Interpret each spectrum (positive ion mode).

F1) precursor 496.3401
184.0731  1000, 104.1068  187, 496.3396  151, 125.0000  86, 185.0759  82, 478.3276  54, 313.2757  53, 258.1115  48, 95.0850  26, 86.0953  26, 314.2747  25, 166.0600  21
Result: LPC 16:0, C24H50NO7P, [M+H]+; lysophosphatidylcholine by its class-specific fragments. It comes off at 424 s.
Fragment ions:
- 104.1068: C5H14NO+
- 125.0000: C2H6O4P+
- 184.0731: C5H15NO4P+
- 478.3276: C24H49NO6P+ (H2O lost)
- 496.3396: precursor

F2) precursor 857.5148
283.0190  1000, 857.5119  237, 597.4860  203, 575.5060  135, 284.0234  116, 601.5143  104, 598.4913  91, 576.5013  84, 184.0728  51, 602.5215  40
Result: C43H79NaO13P+; most likely C43H79O13P as [M+Na]+. No structure assigned. Class: Glycerophospholipids. (p = 0.99). It comes off at 434 s.
Fragment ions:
- 283.0190: C6H13NaO9P+
- 575.5060: C37H67O4+
- 857.5119: precursor

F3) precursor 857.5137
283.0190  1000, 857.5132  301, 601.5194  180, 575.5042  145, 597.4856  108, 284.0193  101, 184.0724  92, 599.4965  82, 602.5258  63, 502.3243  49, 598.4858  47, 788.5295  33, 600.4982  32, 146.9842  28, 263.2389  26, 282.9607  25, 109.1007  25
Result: C43H79NaO13P+; most likely C43H79O13P as [M+Na]+. No structure assigned. Class: Glycerophospholipids. (p = 0.97). It comes off at 468 s.
Fragment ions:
- 283.0190: C6H13NaO9P+
- 575.5042: C37H67O4+
- 857.5132: precursor

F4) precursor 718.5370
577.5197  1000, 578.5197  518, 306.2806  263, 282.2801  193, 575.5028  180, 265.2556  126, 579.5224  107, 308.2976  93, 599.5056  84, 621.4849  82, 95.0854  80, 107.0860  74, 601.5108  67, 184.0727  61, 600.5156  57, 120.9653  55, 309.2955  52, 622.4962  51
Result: The ion is C39H77NO8P+. Class: Glycerophospholipids. (p = 0.98). It comes off at 486 s.
Fragment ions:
- 95.0854: C7H11+
- 107.0860: C8H11+
- 184.0727: C5H15NO4P+
- 282.2801: C18H36NO+
- 306.2806: C20H36NO+
- 575.5028: C37H67O4+
- 577.5197: C37H69O4+
- 621.4849: C34H70O7P+ (C5H7NO lost)
- 622.4962: C37H69NO4P+ (C2H8O4 lost)

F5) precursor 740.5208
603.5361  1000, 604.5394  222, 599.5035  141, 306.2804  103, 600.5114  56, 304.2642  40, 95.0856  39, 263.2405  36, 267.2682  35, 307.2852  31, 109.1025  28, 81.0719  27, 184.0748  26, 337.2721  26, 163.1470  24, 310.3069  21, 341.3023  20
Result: [M+Na]+ of PE 34:1, C39H76NO8P. Another ion of the same compound would help confirm this. (p = 0.90). It comes off at 488 s.
Fragment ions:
- 306.2804: C20H36NO+

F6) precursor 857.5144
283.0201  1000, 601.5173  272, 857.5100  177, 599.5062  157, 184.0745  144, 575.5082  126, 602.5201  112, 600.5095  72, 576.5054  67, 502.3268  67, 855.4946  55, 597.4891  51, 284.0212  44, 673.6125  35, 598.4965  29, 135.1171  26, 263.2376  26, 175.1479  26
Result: C43H79NaO13P+; most likely C43H79O13P as [M+Na]+. No structure assigned. Class: Glycerophospholipids. (p = 0.95). It comes off at 498 s.
Fragment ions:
- 283.0201: C6H13NaO9P+
- 597.4891: C39H65O4+
- 599.5062: C39H67O4+
- 857.5100: precursor

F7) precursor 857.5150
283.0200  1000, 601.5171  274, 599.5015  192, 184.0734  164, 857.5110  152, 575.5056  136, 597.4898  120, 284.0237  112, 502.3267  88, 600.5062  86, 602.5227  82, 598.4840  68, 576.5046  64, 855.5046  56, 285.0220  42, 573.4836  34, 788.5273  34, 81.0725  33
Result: C43H79NaO13P+; most likely C43H79O13P as [M+Na]+. No structure assigned. Class: Glycerophospholipids. (p = 0.95). It comes off at 499 s.
Fragment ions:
- 184.0734: C9H12O4+•
- 283.0200: C6H13NaO9P+
- 575.5056: C37H67O4+
- 597.4898: C39H65O4+
- 857.5110: precursor

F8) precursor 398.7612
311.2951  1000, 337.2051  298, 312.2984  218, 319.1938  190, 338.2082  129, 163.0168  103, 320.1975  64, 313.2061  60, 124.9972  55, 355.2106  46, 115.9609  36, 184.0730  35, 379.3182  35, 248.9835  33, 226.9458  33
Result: No annotation. It comes off at 506 s.

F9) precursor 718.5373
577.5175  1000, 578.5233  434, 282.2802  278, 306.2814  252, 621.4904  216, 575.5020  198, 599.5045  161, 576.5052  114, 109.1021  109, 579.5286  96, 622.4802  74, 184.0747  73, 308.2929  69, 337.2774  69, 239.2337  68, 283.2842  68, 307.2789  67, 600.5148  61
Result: The ion is C39H77NO8P+. Class: Glycerophospholipids. (p = 0.98). It comes off at 518 s.
Fragment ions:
- 109.1021: C8H13+
- 282.2802: C18H36NO+
- 575.5020: C37H67O4+
- 577.5175: C37H69O4+
- 621.4904: C37H68NO4P+•
- 622.4802: C33H69NO7P+ (C6H8O lost)

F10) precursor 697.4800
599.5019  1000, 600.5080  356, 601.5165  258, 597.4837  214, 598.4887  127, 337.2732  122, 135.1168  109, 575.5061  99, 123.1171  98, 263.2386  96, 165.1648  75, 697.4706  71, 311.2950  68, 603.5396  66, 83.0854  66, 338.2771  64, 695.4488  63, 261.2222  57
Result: C39H70O8P+; most likely C39H69O8P as [M+H]+. No structure assigned. Class: Glycerophospholipids. (p = 0.93). It comes off at 518 s.
Fragment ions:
- 83.0854: C6H11+
- 123.1171: C9H15+
- 135.1168: C10H15+
- 165.1648: C12H21+
- 261.2222: C18H29O+
- 311.2950: C20H39O2+
- 337.2732: C21H37O3+
- 575.5061: C37H67O4+
- 599.5019: C39H67O4+ (H3PO4 lost)

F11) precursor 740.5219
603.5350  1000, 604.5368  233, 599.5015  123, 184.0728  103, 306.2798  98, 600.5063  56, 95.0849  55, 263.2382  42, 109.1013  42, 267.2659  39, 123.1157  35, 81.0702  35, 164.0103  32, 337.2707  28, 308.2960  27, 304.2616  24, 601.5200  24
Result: The ion is C39H76NNaO8P+. Class: Glycerophospholipids. Another ion of the same compound would help confirm this. (p = 0.91). It comes off at 520 s.
Fragment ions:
- 95.0849: C7H11+
- 109.1013: C8H13+
- 306.2798: C20H36NO+
- 599.5015: C37H68NaO4+

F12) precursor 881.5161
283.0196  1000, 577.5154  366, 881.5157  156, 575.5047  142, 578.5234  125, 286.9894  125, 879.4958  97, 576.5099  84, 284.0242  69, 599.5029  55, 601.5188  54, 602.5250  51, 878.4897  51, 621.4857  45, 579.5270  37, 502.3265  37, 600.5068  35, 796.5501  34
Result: [M+Na]+ of PI 36:4, C45H79O13P. (p = 0.94). It comes off at 524 s.
Fragment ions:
- 283.0196: C6H13NaO9P+
- 575.5047: C37H67O4+
- 577.5154: C35H70NaO4+
- 881.5157: precursor

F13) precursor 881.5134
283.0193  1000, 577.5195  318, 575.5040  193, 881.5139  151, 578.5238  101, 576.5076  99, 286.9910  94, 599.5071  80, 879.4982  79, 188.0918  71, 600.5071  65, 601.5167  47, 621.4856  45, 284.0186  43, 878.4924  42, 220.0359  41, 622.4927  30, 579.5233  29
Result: [M+Na]+ of PI 36:4, C45H79O13P. (p = 0.94). It comes off at 529 s.
Fragment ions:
- 283.0193: C6H13NaO9P+
- 575.5040: C37H67O4+
- 577.5195: C37H69O4+
- 601.5167: C37H70NaO4+
- 881.5139: precursor

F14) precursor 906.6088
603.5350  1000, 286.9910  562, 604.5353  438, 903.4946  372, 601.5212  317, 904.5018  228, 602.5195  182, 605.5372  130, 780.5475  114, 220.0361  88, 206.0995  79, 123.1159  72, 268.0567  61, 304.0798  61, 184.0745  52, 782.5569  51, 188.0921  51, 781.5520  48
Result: C47H89NO13P+; most likely C47H88NO13P as [M+H]+. No structure assigned. Class: Glycerophospholipids. (p = 0.97). It comes off at 537 s.
Fragment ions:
- 123.1159: C9H15+
- 188.0921: C8H14NO4+
- 220.0361: C7H11NO5P+
- 286.9910: C9H5NO10+•
- 304.0798: C8H19NO9P+
- 601.5212: C39H69O4+
- 603.5350: C39H71O4+
- 782.5569: C40H81NO11P+
Possible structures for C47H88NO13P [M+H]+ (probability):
- CCCCCC=CCC=CCCCCCCCC(=O)OC(COC(=O)CCCCCCCCCCCCCCCCC)COP(=O)(O)OCCNCC1(O)OCC(O)C(O)C1O 0.30
- something else 0.70

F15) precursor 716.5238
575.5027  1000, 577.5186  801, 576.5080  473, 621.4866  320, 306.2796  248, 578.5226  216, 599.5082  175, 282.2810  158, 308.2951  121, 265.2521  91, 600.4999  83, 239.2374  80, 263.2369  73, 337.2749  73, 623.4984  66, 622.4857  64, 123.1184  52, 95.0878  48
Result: [M+H]+ of PE 34:2, C39H74NO8P (rule-based lipid annotation). It comes off at 539 s.
Fragment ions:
- 239.2374: C16H31O+
- 263.2369: C18H31O+
- 265.2521: C18H33O+
- 306.2796: C20H36NO+
- 308.2951: C20H38NO+
- 337.2749: C21H37O3+
- 575.5027: C37H67O4+
- 577.5186: C37H69O4+
- 600.4999: C38H66NO4+
- 621.4866: C34H70O7P+ (C5H5NO lost)

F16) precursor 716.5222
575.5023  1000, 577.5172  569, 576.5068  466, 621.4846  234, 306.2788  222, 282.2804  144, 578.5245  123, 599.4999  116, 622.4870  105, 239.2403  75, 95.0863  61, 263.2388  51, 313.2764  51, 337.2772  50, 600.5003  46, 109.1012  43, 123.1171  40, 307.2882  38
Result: Lipid: PE 34:2 (C39H74NO8P, [M+H]+). It comes off at 540 s.
Fragment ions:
- 95.0863: C7H11+
- 109.1012: C8H13+
- 123.1171: C9H15+
- 282.2804: C18H36NO+
- 306.2788: C20H36NO+
- 575.5023: C37H67O4+
- 577.5172: C37H69O4+
- 621.4846: C34H70O7P+ (C5H5NO lost)

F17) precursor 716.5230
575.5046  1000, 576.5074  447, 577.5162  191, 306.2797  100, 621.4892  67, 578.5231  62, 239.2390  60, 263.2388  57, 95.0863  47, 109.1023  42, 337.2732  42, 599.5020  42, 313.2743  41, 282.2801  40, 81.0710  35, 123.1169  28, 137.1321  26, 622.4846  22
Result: Lipid: PE 34:2 (C39H74NO8P, [M+H]+). It comes off at 543 s.
Fragment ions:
- 95.0863: C7H11+
- 282.2801: C18H36NO+
- 306.2797: C20H36NO+
- 313.2743: C19H37O3+
- 337.2732: C21H37O3+
- 575.5046: C37H67O4+

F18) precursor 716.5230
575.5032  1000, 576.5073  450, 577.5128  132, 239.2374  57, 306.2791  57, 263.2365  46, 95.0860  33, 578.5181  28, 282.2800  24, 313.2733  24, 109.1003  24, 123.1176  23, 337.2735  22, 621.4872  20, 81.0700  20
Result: Lipid: PE 34:2 (C39H74NO8P, [M+H]+). It comes off at 547 s.
Fragment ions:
- 239.2374: C16H31O+
- 263.2365: C18H31O+
- 306.2791: C20H36NO+
- 575.5032: C37H67O4+

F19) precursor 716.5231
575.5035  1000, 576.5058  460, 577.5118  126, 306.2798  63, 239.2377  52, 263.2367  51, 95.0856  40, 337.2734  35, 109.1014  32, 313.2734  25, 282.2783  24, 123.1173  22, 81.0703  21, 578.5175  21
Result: phosphatidylethanolamine; PE 34:2; C39H74NO8P; [M+H]+. It comes off at 548 s.
Fragment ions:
- 95.0856: C7H11+
- 239.2377: C16H31O+
- 263.2367: C18H31O+
- 306.2798: C20H36NO+
- 575.5035: C37H67O4+

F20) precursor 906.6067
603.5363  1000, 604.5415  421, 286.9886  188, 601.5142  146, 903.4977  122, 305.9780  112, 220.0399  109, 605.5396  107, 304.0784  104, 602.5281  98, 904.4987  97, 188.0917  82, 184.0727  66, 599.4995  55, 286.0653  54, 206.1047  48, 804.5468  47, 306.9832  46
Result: C47H89NO13P+; most likely C47H88NO13P as [M+H]+. No structure assigned. Class: Glycerophospholipids. (p = 0.97). It comes off at 554 s.
Fragment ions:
- 184.0727: C5H15NO4P+
- 188.0917: C8H14NO4+
- 304.0784: C8H19NO9P+
- 305.9780: C9H7O10P+•
- 602.5281: C35H73NO4P+
- 603.5363: C39H71O4+
Possible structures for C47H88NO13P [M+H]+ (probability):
- CCCCCC=CCC=CCCCCCCCC(=O)OC(COC(=O)CCCCCCCCCCCCCCCCC)COP(=O)(O)OCCNCC1(O)OCC(O)C(O)C1O 0.30
- something else 0.70

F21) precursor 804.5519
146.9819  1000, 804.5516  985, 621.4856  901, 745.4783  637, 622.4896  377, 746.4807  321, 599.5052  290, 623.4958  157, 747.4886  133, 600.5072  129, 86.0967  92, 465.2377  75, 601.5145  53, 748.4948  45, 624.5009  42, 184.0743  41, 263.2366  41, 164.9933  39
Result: The ion is C44H80NNaO8P+. Class: Glycerophospholipids. (p = 0.98). It comes off at 558 s.
Fragment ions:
- 86.0967: C5H12N+
- 146.9819: C2H5NaO4P+
- 263.2366: C18H31O+
- 465.2377: C23H39NaO6P+
- 599.5052: C39H67O4+
- 601.5145: C37H70NaO4+
- 745.4783: C41H71NaO8P+ (C3H9N lost)
- 804.5516: precursor

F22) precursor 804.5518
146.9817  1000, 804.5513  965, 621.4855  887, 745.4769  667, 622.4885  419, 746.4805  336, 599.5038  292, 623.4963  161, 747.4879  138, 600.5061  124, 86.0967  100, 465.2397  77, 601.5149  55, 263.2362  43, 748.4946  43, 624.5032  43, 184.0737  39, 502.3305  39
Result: The ion is C44H80NNaO8P+. Class: Glycerophospholipids. (p = 0.98). It comes off at 560 s.
Fragment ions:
- 86.0967: C5H12N+
- 146.9817: C2H5NaO4P+
- 263.2362: C18H31O+
- 601.5149: C37H70NaO4+
- 745.4769: C41H71NaO8P+ (C3H9N lost)
- 804.5513: precursor

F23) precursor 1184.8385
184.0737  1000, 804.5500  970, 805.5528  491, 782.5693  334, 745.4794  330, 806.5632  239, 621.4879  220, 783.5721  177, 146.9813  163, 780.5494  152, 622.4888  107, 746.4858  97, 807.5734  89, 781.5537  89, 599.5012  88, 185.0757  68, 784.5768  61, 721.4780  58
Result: Unknown. It comes off at 561 s.

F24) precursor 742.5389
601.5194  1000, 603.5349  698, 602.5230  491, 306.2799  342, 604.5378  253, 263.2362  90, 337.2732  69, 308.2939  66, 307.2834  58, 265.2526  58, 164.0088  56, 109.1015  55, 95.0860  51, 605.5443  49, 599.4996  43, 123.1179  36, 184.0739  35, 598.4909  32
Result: Level 3: PE 36:3 | C41H76NO8P | [M+H]+. Only the total of carbons and double bonds is known. It comes off at 561 s.
Fragment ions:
- 95.0860: C7H11+
- 109.1015: C8H13+
- 263.2362: C18H31O+
- 265.2526: C18H33O+
- 306.2799: C20H36NO+
- 308.2939: C20H38NO+
- 337.2732: C21H37O3+
- 601.5194: C39H69O4+
- 603.5349: C39H71O4+

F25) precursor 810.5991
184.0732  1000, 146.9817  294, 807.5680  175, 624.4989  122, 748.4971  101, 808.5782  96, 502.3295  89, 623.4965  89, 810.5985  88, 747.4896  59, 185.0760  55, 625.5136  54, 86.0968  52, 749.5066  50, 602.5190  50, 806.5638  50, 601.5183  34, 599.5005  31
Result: [M+H]+ of PC 38:4, C46H84NO8P. (p = 0.97). It comes off at 563 s.
Fragment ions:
- 86.0968: C5H12N+
- 184.0732: C5H15NO4P+
- 502.3295: C26H49NO6P+
- 624.4989: C33H71NO7P+
- 810.5985: precursor

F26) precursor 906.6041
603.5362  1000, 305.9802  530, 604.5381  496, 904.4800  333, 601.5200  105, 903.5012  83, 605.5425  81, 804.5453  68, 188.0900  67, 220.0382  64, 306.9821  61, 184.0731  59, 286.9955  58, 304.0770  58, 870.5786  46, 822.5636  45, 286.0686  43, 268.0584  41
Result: C47H89NO13P+; most likely C47H88NO13P as [M+H]+. No structure assigned. Class: Glycerophospholipids. (p = 0.98). It comes off at 570 s.
Fragment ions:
- 184.0731: C5H15NO4P+
- 268.0584: C8H15NO7P+
- 286.0686: C8H17NO8P+
- 286.9955: C10H8O8P+
- 601.5200: C39H69O4+
- 603.5362: C39H71O4+
- 822.5636: C46H81NO9P+ (CH8O4 lost)
Possible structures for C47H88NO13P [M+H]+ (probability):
- CCCCCC=CCC=CCCCCCCCC(=O)OC(COC(=O)CCCCCCCCCCCCCCCCC)COP(=O)(O)OCCNCC1(O)OCC(O)C(O)C1O 0.46
- something else 0.54

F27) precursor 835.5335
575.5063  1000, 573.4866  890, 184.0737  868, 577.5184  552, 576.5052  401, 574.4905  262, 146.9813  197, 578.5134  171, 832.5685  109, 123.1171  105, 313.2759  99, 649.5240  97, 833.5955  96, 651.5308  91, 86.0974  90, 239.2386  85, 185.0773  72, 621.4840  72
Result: No annotation. It comes off at 573 s.

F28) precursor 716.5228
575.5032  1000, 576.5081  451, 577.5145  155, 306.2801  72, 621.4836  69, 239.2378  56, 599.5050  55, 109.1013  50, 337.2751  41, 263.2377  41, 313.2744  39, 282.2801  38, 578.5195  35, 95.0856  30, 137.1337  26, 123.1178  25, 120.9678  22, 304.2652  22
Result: phosphatidylethanolamine; PE 34:2; C39H74NO8P; [M+H]+. Sum composition; the individual chains are not resolved. It comes off at 580 s.
Fragment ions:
- 109.1013: C8H13+
- 239.2378: C16H31O+
- 263.2377: C18H31O+
- 306.2801: C20H36NO+
- 337.2751: C21H37O3+
- 575.5032: C37H67O4+
- 621.4836: C34H70O7P+ (C5H5NO lost)

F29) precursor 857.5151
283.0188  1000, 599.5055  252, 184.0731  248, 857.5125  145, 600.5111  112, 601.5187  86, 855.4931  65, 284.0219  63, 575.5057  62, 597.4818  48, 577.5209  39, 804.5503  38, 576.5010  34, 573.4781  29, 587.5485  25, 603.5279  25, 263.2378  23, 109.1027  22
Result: [M+Na]+ of PI 34:2, C43H79O13P. (p = 0.95). It comes off at 582 s.
Fragment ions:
- 184.0731: C9H12O4+•
- 283.0188: C6H13NaO9P+
- 575.5057: C37H67O4+
- 599.5055: C39H67O4+
- 857.5125: precursor

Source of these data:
Instrument: maXis
Sample metadata: blank or medium control
Material: food
Method: C18 RP-UPLC, Bruker maXis Impact QTOF
Extract: ethanol
Dataset: ONR - Human Diet - QTOF
Repository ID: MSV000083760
